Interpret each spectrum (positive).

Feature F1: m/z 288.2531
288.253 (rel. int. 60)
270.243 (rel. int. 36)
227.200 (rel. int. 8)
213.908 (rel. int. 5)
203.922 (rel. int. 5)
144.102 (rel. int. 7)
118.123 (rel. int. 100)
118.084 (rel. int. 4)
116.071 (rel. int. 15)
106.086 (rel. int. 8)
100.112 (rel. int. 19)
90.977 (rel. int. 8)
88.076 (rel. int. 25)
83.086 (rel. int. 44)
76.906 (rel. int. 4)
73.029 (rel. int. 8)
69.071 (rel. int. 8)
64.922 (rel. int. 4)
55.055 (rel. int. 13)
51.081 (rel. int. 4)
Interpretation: Ion C16H34NO3+, likely [M+H]+ of C16H33NO3; structure open. Class: Fatty Acyls. Elutes at 621 s.
Peak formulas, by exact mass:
- 55.055 C4H7+
- 69.071 C5H9+
- 73.029 C3H5O2+
- 83.086 C6H11+
- 88.076 C4H10NO+
- 100.112 C6H14N+
- 106.086 C4H12NO2+
- 116.071 C5H10NO2+
- 118.123 C6H16NO+
- 144.102 C7H14NO2+
- 270.243 C16H32NO2+ (H2O lost)
- 288.253 precursor

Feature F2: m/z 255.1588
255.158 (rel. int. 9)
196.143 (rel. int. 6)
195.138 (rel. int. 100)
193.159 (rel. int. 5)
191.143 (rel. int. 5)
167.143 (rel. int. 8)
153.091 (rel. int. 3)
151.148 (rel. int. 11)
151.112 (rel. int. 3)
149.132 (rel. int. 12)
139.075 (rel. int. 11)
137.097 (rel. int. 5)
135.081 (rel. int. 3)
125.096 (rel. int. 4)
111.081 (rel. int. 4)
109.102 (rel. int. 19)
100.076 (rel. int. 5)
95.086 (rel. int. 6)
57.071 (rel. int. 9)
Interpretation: Ion formula C14H23O4+; adduct and structure open. Elutes at 139 s.
Peak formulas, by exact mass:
- 57.071 C4H9+
- 95.086 C7H11+
- 109.102 C8H13+
- 137.097 C9H13O+
- 139.075 C8H11O2+
- 149.132 C11H17+
- 151.148 C11H19+
- 167.143 C11H19O+ (C3H4O3 lost)
- 191.143 C13H19O+ (CH2O2 + H2O lost)
- 193.159 C13H21O+ (CH2O3 lost)
- 195.138 C12H19O2+ (C2H4O2 lost)
- 255.158 precursor

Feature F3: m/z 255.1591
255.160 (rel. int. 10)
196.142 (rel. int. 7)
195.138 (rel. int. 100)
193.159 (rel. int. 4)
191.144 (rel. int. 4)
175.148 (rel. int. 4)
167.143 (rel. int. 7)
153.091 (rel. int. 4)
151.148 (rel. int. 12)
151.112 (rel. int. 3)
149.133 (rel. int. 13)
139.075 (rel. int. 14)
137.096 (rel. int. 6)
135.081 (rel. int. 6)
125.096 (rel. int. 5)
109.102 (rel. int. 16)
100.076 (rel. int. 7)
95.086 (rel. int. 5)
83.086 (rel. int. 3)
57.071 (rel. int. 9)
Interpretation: Ion formula C14H23O4+; adduct and structure open. Elutes at 619 s.
Peak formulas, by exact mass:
- 57.071 C4H9+
- 95.086 C7H11+
- 109.102 C8H13+
- 125.096 C8H13O+
- 135.081 C9H11O+
- 137.096 C9H13O+
- 139.075 C8H11O2+
- 149.133 C11H17+
- 151.148 C11H19+
- 167.143 C11H19O+ (C3H4O3 lost)
- 191.144 C13H19O+ (CH2O2 + H2O lost)
- 193.159 C13H21O+ (CH2O3 lost)
- 195.138 C12H19O2+ (C2H4O2 lost)
- 255.160 precursor

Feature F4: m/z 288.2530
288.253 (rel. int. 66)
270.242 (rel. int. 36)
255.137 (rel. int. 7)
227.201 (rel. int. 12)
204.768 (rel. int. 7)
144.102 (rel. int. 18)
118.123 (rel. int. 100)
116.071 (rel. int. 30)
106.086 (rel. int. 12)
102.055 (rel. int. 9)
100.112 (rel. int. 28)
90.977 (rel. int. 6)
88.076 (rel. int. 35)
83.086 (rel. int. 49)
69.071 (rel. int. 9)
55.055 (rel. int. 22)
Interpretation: Ion C16H34NO3+, likely [M+H]+ of C16H33NO3; structure open. Elutes at 141 s.
Peak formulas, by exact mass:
- 55.055 C4H7+
- 69.071 C5H9+
- 83.086 C6H11+
- 88.076 C4H10NO+
- 100.112 C6H14N+
- 102.055 C4H8NO2+
- 106.086 C4H12NO2+
- 116.071 C5H10NO2+
- 118.123 C6H16NO+
- 144.102 C7H14NO2+
- 227.201 C14H27O2+ (C2H7NO lost)
- 270.242 C16H32NO2+ (H2O lost)
- 288.253 precursor

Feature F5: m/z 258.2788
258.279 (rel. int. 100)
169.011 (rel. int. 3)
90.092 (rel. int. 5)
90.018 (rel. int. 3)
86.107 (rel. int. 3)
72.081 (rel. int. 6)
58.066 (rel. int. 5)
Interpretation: Ion formula C16H36NO+; adduct and structure open. Elutes at 141 s.
Chance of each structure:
- 0.11 dodecyl-(2-hydroxyethyl)-dimethylazanium, CCCCCCCCCCCC[N+](C)(C)CCO as [M]+
- 0.04 1-(tridecylamino)propan-2-ol, CCCCCCCCCCCCCNCC(C)O as [M+H]+
- 0.85 none of these
Peak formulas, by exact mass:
- 58.066 C3H8N+
- 72.081 C4H10N+
- 90.092 C4H12NO+
- 258.279 precursor

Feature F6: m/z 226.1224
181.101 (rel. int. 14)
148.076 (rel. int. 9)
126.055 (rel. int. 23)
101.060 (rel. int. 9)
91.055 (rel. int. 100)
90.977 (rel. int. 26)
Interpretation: Ion formula C15H16NO+; adduct and structure open. Elutes at 143 s.
Peak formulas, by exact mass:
- 91.055 C7H7+
- 148.076 C9H10NO+ (C6H6 lost)
- 181.101 C14H13+ (CH3NO lost)

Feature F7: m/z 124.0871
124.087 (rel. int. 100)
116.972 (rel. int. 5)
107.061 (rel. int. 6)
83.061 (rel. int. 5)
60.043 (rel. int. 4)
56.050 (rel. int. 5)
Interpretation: Ion formula C6H10N3+; adduct and structure open. Elutes at 326 s.
Peak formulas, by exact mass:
- 56.050 C3H6N+ (C3H4N2 lost)
- 83.061 C4H7N2+ (C2H3N lost)
- 107.061 C6H7N2+ (NH3 lost)
- 124.087 precursor

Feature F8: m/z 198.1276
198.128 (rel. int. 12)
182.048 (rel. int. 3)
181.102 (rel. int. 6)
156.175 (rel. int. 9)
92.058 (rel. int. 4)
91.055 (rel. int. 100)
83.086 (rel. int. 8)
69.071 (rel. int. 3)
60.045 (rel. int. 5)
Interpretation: Ion formula C14H16N+; adduct and structure open. Class: Benzene and substituted derivatives. Elutes at 347 s.
Peak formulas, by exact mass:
- 83.086 C6H11+
- 91.055 C7H7+
- 181.102 C14H13+ (NH3 lost)
- 198.128 precursor

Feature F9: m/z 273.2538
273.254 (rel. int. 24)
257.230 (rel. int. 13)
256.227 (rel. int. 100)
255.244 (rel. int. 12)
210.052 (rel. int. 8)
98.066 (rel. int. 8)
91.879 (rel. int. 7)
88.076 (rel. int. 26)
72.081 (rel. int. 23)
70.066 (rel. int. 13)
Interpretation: Ion formula C15H33N2O2+; adduct and structure open. Elutes at 117 s.
Peak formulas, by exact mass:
- 70.066 C4H8N+
- 72.081 C4H10N+
- 88.076 C4H10NO+
- 255.244 C15H31N2O+ (H2O lost)
- 256.227 C15H30NO2+ (NH3 lost)
- 273.254 precursor

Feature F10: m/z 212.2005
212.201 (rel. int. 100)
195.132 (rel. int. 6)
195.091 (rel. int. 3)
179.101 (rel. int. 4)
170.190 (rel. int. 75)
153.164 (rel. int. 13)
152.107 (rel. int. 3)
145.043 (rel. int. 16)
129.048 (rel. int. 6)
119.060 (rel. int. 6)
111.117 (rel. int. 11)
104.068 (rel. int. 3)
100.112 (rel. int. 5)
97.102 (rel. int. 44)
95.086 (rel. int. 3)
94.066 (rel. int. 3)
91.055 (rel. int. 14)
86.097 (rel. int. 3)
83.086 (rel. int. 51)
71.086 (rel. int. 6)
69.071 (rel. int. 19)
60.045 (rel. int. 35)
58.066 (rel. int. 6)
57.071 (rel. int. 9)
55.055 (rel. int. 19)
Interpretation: Ion formula C13H26NO+; adduct and structure open. Elutes at 350 s.
Peak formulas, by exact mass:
- 55.055 C4H7+
- 57.071 C4H9+
- 58.066 C3H8N+
- 60.045 C2H6NO+
- 69.071 C5H9+
- 71.086 C5H11+
- 83.086 C6H11+
- 91.055 C7H7+
- 95.086 C7H11+
- 97.102 C7H13+
- 100.112 C6H14N+
- 111.117 C8H15+
- 153.164 C11H21+ (C2H5NO lost)
- 170.190 C11H24N+ (C2H2O lost)
- 212.201 precursor

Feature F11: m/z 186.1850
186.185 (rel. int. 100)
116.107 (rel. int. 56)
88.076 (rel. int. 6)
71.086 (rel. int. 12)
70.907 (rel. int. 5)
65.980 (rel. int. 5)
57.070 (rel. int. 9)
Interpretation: Ion C11H24NO+, likely [M+H]+ of C11H23NO; structure open. Elutes at 147 s.
Chance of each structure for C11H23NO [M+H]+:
- 0.28 N-[(2S)-2-methylbutyl]hexanamide, CCCCCC(=O)NCC(C)CC
- 0.04 N-pentylhexanamide, CCCCCNC(=O)CCCCC
- 0.03 CCC(C)CNC(=O)C(C)C(C)C (in silico)
- 0.65 none of these
Peak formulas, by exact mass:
- 57.070 C4H9+
- 71.086 C5H11+
- 88.076 C4H10NO+ (C7H14 lost)
- 116.107 C6H14NO+ (C5H10 lost)
- 186.185 precursor

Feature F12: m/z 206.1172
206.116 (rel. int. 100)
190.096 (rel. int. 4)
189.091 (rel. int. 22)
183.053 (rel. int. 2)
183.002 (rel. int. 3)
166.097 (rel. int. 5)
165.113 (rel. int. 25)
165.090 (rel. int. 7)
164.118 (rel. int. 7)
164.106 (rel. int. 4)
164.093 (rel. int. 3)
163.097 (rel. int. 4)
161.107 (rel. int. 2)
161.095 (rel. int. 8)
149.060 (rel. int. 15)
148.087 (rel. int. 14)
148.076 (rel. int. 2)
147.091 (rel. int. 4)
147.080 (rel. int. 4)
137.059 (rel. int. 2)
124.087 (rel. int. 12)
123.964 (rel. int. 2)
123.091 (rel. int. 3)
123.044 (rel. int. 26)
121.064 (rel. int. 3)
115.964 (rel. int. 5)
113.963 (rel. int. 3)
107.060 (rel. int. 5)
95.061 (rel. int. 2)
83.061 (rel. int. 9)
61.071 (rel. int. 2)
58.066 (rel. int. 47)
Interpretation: Ion formula C12H16NO2+; adduct and structure open. Elutes at 349 s.
Peak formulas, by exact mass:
- 58.066 C3H8N+
- 121.064 C8H9O+ (C4H7NO lost)
- 123.044 C7H7O2+ (C5H9N lost)
- 147.080 C10H11O+ (C2H5NO lost)
- 148.076 C9H10NO+ (C3H6O lost)
- 149.060 C9H9O2+ (C3H7N lost)
- 189.091 C12H13O2+ (NH3 lost)
- 206.116 precursor

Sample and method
Organism listed for the study: Rattus norvegicus
Mass spectrometer: Q Exactive
Preparation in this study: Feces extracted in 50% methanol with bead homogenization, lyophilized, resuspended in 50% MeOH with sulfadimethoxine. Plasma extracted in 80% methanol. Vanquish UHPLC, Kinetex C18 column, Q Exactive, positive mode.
Method: wash method
Title: ONR Primary - Stool and Plasma
Keywords: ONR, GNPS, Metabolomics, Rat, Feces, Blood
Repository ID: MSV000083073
